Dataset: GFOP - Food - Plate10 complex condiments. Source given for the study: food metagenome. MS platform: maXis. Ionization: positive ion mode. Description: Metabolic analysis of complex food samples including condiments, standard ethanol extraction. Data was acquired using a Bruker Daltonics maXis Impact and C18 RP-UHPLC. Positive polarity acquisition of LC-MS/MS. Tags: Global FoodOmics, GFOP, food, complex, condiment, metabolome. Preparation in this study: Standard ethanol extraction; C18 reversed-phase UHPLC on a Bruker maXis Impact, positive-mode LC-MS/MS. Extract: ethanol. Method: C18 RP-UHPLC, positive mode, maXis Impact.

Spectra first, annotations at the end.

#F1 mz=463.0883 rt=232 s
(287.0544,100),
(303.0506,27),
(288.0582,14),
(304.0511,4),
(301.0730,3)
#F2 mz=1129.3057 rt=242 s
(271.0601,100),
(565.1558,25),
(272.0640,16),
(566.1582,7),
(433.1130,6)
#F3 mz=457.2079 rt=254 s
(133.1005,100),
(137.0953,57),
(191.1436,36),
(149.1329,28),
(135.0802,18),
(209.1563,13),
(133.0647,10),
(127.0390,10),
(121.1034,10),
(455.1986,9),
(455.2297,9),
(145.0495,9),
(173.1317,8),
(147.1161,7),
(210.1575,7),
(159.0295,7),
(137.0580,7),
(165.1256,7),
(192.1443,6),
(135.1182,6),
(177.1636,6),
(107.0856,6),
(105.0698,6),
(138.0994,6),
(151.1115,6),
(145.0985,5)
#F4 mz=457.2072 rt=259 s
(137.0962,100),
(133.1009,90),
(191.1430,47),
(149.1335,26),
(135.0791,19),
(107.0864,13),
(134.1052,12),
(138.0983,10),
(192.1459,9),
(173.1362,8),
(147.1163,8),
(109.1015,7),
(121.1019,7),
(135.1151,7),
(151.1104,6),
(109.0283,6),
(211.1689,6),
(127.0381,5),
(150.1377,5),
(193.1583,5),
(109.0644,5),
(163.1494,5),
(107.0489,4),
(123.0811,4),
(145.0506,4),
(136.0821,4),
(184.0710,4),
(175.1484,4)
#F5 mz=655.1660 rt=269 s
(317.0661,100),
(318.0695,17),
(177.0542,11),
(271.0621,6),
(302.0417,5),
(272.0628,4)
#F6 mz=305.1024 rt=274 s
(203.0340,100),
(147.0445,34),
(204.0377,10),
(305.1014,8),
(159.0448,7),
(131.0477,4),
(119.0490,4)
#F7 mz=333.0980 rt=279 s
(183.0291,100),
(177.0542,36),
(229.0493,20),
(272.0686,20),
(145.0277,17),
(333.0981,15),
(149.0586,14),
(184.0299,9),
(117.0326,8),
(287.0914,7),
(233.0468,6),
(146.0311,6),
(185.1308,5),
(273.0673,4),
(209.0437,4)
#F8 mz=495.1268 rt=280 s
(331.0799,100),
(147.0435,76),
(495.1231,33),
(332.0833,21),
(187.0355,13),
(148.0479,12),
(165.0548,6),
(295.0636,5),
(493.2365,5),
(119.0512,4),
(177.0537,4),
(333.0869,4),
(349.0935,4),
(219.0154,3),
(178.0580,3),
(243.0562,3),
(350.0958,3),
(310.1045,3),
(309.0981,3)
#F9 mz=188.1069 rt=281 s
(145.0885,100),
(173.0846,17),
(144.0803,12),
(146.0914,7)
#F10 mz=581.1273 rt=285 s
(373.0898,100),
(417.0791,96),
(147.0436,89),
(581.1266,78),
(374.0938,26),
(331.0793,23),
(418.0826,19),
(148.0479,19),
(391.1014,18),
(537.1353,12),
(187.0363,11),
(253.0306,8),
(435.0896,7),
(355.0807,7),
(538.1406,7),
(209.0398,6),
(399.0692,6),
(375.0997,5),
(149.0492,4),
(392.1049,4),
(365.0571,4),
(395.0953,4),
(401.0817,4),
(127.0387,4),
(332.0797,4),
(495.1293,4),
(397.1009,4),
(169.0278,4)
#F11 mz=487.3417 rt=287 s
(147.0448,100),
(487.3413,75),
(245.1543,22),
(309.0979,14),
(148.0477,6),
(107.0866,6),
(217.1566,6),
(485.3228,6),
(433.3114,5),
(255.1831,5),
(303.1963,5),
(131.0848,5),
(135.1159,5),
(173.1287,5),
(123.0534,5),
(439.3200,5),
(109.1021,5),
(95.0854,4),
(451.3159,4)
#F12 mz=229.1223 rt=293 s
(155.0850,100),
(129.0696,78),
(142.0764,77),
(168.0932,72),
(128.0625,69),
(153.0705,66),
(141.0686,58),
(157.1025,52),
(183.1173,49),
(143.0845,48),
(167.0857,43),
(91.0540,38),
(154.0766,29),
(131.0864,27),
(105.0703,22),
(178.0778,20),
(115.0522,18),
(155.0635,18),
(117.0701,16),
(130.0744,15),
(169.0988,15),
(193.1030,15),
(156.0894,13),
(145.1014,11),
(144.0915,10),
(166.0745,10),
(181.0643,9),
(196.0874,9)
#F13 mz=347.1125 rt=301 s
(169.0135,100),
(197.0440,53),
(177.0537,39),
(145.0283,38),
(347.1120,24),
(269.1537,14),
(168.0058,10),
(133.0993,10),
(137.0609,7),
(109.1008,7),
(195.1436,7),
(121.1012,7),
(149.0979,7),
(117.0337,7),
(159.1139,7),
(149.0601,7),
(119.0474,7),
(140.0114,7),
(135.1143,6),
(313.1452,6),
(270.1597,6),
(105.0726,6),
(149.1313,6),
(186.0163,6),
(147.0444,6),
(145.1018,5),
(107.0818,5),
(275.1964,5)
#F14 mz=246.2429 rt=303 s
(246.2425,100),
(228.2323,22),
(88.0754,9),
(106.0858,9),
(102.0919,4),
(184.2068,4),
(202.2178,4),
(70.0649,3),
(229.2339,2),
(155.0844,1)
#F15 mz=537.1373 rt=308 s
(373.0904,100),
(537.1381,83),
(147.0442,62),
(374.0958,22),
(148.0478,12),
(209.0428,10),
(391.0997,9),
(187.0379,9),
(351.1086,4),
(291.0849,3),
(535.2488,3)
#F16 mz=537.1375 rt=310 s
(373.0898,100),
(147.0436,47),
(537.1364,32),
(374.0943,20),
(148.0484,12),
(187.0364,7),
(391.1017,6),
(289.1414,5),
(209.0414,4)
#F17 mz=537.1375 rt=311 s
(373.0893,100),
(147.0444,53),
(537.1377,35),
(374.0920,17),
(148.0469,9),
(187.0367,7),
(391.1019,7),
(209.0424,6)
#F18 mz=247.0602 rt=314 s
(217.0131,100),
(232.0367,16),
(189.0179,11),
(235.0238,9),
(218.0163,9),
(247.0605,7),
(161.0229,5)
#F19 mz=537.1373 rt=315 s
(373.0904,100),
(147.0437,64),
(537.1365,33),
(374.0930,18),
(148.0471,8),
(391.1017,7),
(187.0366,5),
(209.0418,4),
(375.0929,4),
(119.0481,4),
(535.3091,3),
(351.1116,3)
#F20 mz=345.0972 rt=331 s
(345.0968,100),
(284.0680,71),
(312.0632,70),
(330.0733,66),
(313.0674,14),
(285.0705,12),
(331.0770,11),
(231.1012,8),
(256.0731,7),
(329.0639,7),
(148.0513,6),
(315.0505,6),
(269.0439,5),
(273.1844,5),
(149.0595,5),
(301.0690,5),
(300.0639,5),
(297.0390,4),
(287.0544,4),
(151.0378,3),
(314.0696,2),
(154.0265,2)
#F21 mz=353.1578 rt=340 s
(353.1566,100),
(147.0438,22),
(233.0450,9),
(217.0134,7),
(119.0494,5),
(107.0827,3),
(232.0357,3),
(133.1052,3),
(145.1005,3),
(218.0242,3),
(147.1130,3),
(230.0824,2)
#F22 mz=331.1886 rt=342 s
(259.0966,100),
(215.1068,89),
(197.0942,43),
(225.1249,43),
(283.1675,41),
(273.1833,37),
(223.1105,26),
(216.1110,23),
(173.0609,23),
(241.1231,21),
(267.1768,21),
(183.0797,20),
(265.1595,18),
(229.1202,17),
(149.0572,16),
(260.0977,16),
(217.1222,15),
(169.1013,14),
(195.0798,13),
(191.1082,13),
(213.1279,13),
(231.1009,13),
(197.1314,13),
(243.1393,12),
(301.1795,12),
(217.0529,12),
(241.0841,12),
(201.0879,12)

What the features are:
F1 (463.0883): Ion formula C21H19O12+; adduct and structure open. Likely class: Flavonoids.
Candidates, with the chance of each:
O=C(O)C1OC(Oc2cc3c(O)cc(O)cc3[o+]c2-c2ccc(O)c(O)c2)C(O)C(O)C1O as [M]+, p=0.10
O=C(O)C1OC(Oc2cc(O)c3cc(O)c(-c4ccc(O)c(O)c4)[o+]c3c2)C(O)C(O)C1O as [M]+, p=0.05
Luteolin 7-glucuronide, O=C(O)C1OC(Oc2cc(O)c3c(=O)cc(-c4ccc(O)c(O)c4)oc3c2)C(O)C(O)C1O as [M+H]+, p=0.04
none of these, p=0.81
Assigned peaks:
287.0544 C15H11O6+
303.0506 C15H11O7+
F2 (1129.3057): Ion formula C52H57O28+; adduct and structure open.
Candidates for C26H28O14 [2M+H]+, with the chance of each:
Apiin, O=c1cc(-c2ccc(O)cc2)oc2cc(OC3OC(CO)C(O)C(O)C3OC3OCC(O)(CO)C3O)cc(O)c12, p=0.17
none of these, p=0.83
Assigned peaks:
271.0601 C15H11O5+
433.1130 C21H21O10+
F3 (457.2079): Ion C22H33O10+, likely [M+H]+ of C22H32O10; structure open. Likely class: Fatty Acyls.
Candidates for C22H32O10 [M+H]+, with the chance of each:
CC1=CC(=O)CC(C)(C)C1C=CC(C)OC1OC(COC(=O)CC(=O)O)C(O)C(O)C1O (in silico), p=0.19
none of these, p=0.81
Assigned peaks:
105.0698 C8H9+
107.0856 C8H11+
127.0390 C6H7O3+
133.0647 C9H9O+
133.1005 C10H13+
135.0802 C9H11O+
137.0953 C9H13O+
145.0495 C6H9O4+
147.1161 C11H15+
149.1329 C11H17+
151.1115 C10H15O+
159.0295 C6H7O5+
173.1317 C13H17+
177.1636 C13H21+
191.1436 C13H19O+
F4 (457.2072): Ion C22H33O10+, likely [M+H]+ of C22H32O10; structure open.
Candidates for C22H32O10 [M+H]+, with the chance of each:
CC1=CC(=O)CC(C)(C)C1C=CC(C)OC1OC(COC(=O)CC(=O)O)C(O)C(O)C1O (in silico), p=0.19
none of these, p=0.81
Assigned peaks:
107.0489 C7H7O+
107.0864 C8H11+
109.0283 C6H5O2+
109.0644 C7H9O+
109.1015 C8H13+
121.1019 C9H13+
123.0811 C8H11O+
127.0381 C6H7O3+
133.1009 C10H13+
137.0962 C9H13O+
147.1163 C11H15+
191.1430 C13H19O+
193.1583 C13H21O+
211.1689 C13H23O2+
F5 (655.1660): Ion formula C32H31O15+; adduct and structure open.
Assigned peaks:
177.0542 C10H9O3+
317.0661 C16H13O7+
F6 (305.1024): [M+H]+ of Oxypeucedanin (C16H16O6); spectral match. CC(C)(O)C(O)COc1c2ccoc2cc2oc(=O)ccc12. Class: Coumarins and derivatives.
Assigned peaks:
119.0490 C8H7O+
147.0445 C9H7O2+
159.0448 C10H7O2+
203.0340 C11H7O4+ from *Oc1c2ccoc2cc2oc(=O)ccc12
305.1014 precursor
F7 (333.0980): Ion C17H17O7+, likely [M+H]+ of C17H16O7; structure open.
Assigned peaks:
117.0326 C8H5O+
145.0277 C9H5O2+
177.0542 C10H9O3+
183.0291 C8H7O5+
229.0493 C13H9O4+
272.0686 C15H12O5+•
287.0914 C16H15O5+ (CH2O2 lost)
333.0981 precursor
F8 (495.1268): O=C(C=Cc1ccc(O)cc1)OCC1OC(OC(=O)C=Cc2ccc(O)cc2)C(O)C(O)C1O or a close isomer (C24H24O10, [M+Na]+). Likely class: Cinnamic acids and derivatives.
Candidates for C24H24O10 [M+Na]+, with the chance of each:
O=C(C=Cc1ccc(O)cc1)OC1OC(CO)C(O)C(OC(=O)C=Cc2ccc(O)cc2)C1O (in silico), p=0.09
O=C(C=Cc1ccc(O)cc1)OC1OC(CO)C(O)C(O)C1OC(=O)C=Cc1ccc(O)cc1 (in silico), p=0.08
O=C(C=Cc1ccc(O)cc1)OCC1OC(OC(=O)C=Cc2ccc(O)cc2)C(O)C(O)C1O, p=0.08
O=C(C=Cc1ccc(O)cc1)OC1OC(CO)C(OC(=O)C=Cc2ccc(O)cc2)C(O)C1O, p=0.08
O=CC(OC(=O)C=Cc1ccc(O)cc1)C(OC(=O)C=Cc1ccc(O)cc1)C(O)C(O)CO, p=0.04
none of these, p=0.63
Assigned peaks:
147.0435 C9H7O2+
165.0548 C9H9O3+
295.0636 C8H16NaO10+
495.1231 precursor
F9 (188.1069): Ion C12H14NO+, likely [M+H]+ of C12H13NO; structure open.
Assigned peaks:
144.0803 C10H10N+ (C2H4O lost)
145.0885 C10H11N+•
F10 (581.1273): Ion C27H26NaO13+, likely [M+Na]+ of C27H26O13; structure open.
Candidates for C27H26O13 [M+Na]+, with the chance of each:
O=C(O)CC(=O)OCC1OC(OC(=O)C=Cc2ccc(O)cc2)C(O)C(OC(=O)C=Cc2ccc(O)cc2)C1O (in silico), p=0.09
O=C(O)CC(=O)OCC1OC(OC(=O)C=Cc2ccc(O)cc2)C(OC(=O)C=Cc2ccc(O)cc2)C(O)C1O (in silico), p=0.06
O=C(O)CC(=O)OCC1OC(OC(=O)C=Cc2ccc(O)cc2)C(O)C(O)C1OC(=O)C=Cc1ccc(O)cc1 (in silico), p=0.03
none of these, p=0.82
Assigned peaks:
147.0436 C9H7O2+
187.0363 C9H8NaO3+
331.0793 C15H16NaO7+
355.0807 C19H15O7+
373.0898 C17H18NaO8+
399.0692 C18H16NaO9+
417.0791 C18H18NaO10+
435.0896 C18H20NaO11+
537.1353 C26H26NaO11+ (CO2 lost)
581.1266 precursor
F11 (487.3417): Ion formula C30H47O5+; adduct and structure open.
Assigned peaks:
95.0854 C7H11+
109.1021 C8H13+
131.0848 C10H11+
147.0448 C9H7O2+
245.1543 C16H21O2+
303.1963 C19H27O3+
433.3114 C30H41O2+ (3 H2O lost)
439.3200 C29H43O3+ (CH4O2 lost)
487.3413 precursor
F12 (229.1223): Ion formula C15H17O2+; adduct and structure open.
Assigned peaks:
91.0540 C7H7+
105.0703 C8H9+
117.0701 C9H9+
128.0625 C10H8+•
129.0696 C10H9+
131.0864 C10H11+ (C5H6O2 lost)
145.1014 C11H13+ (C4H4O2 lost)
153.0705 C12H9+ (C3H8O2 lost)
155.0850 C12H11+ (C3H6O2 lost)
167.0857 C13H11+ (C2H6O2 lost)
168.0932 C13H12+•
178.0778 C14H10+•
181.0643 C13H9O+ (C2H8O lost)
183.1173 C14H15+ (CH2O2 lost)
F13 (347.1125): Ion C18H19O7+, likely [M+H]+ of C18H18O7; structure open.
Assigned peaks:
109.1008 C8H13+
117.0337 C8H5O+
121.1012 C9H13+
145.0283 C9H5O2+
145.1018 C11H13+
147.0444 C9H7O2+
149.0601 C9H9O2+
168.0058 C7H4O5+•
169.0135 C7H5O5+
197.0440 C9H9O5+
347.1120 precursor
F14 (246.2429): Ion formula C14H32NO2+; adduct and structure open. Likely class: Fatty Acyls.
Assigned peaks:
184.2068 C12H26N+ (C2H6O2 lost)
228.2323 C14H30NO+ (H2O lost)
246.2425 precursor
F15 (537.1373): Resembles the [M+Na]+ spectrum of 2-({6-O-[(2E)-3-(4-Hydroxyphenyl)-2-propenoyl]-beta-D-glucopyranosyl}oxy)-3-phenylacrylic acid (O=C(C=Cc1ccc(O)cc1)OCC1OC(OC(=Cc2ccccc2)C(=O)O)C(O)C(O)C1O, m/z 495.1262); the precursor differs by +C2H2O. That gives C26H26O11 ([M+Na]+). The scaffold is a hypothesis.
Assigned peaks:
147.0442 C9H7O2+
209.0428 C8H10NaO5+
291.0849 C13H16NaO6+
391.0997 C17H20NaO9+
537.1381 precursor
F16 (537.1375): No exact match. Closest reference: 2-({6-O-[(2E)-3-(4-Hydroxyphenyl)-2-propenoyl]-beta-D-glucopyranosyl}oxy)-3-phenylacrylic acid, O=C(C=Cc1ccc(O)cc1)OCC1OC(OC(=Cc2ccccc2)C(=O)O)C(O)C(O)C1O ([M+Na]+ 495.1262), shifted by +42.0106 (+C2H2O). Ion C26H26NaO11+, neutral C26H26O11. The scaffold is a hypothesis.
Assigned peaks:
147.0436 C9H7O2+
187.0364 C9H8NaO3+
373.0898 C17H18NaO8+
537.1364 precursor
F17 (537.1375): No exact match. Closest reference: 2-({6-O-[(2E)-3-(4-Hydroxyphenyl)-2-propenoyl]-beta-D-glucopyranosyl}oxy)-3-phenylacrylic acid, O=C(C=Cc1ccc(O)cc1)OCC1OC(OC(=Cc2ccccc2)C(=O)O)C(O)C(O)C1O ([M+Na]+ 495.1262), shifted by +42.0106 (+C2H2O). Formula C26H26O11, [M+Na]+. The scaffold is a hypothesis.
Assigned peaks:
147.0444 C9H7O2+
187.0367 C9H8NaO3+
373.0893 C17H18NaO8+
391.1019 C19H19O9+
537.1377 precursor
F18 (247.0602): C13H10O5, seen as [M+H]+. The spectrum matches Isopimpinellin, COc1c2ccoc2c(OC)c2oc(=O)ccc12 (MSI level 2). (Phenylpropanoids and polyketides > Coumarins and derivatives).
Assigned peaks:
161.0229 C9H5O3+ (C4H6O2 lost)
232.0367 C12H8O5+•
247.0605 precursor
F19 (537.1373): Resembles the [M+Na]+ spectrum of 2-({6-O-[(2E)-3-(4-Hydroxyphenyl)-2-propenoyl]-beta-D-glucopyranosyl}oxy)-3-phenylacrylic acid (O=C(C=Cc1ccc(O)cc1)OCC1OC(OC(=Cc2ccccc2)C(=O)O)C(O)C(O)C1O, m/z 495.1262); the precursor differs by +C2H2O. That gives C26H26O11 ([M+Na]+). Treat the relationship as a lead only.
Assigned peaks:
147.0437 C9H7O2+
187.0366 C9H8NaO3+
391.1017 C19H19O9+
537.1365 precursor
F20 (345.0972): Ion C18H17O7+, likely [M+H]+ of C18H16O7; structure open. Likely class: Flavonoids.
Candidates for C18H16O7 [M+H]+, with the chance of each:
Cirsilineol, COc1cc(-c2cc(=O)c3c(O)c(OC)c(OC)cc3o2)ccc1O, p=0.50
Eupatorin, COc1ccc(-c2cc(=O)c3c(O)c(OC)c(OC)cc3o2)cc1O, p=0.31
none of these, p=0.19
Assigned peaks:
149.0595 C9H9O2+
231.1012 C14H15O3+
269.0439 C15H9O5+ (C3H8O2 lost)
284.0680 C16H12O5+•
287.0544 C15H11O6+ (C3H6O lost)
297.0390 C16H9O6+ (C2H8O lost)
312.0632 C17H12O6+•
315.0505 C16H11O7+ (C2H6 lost)
330.0733 C17H14O7+•
345.0968 precursor
F21 (353.1578): Unknown.
F22 (331.1886): No annotation.
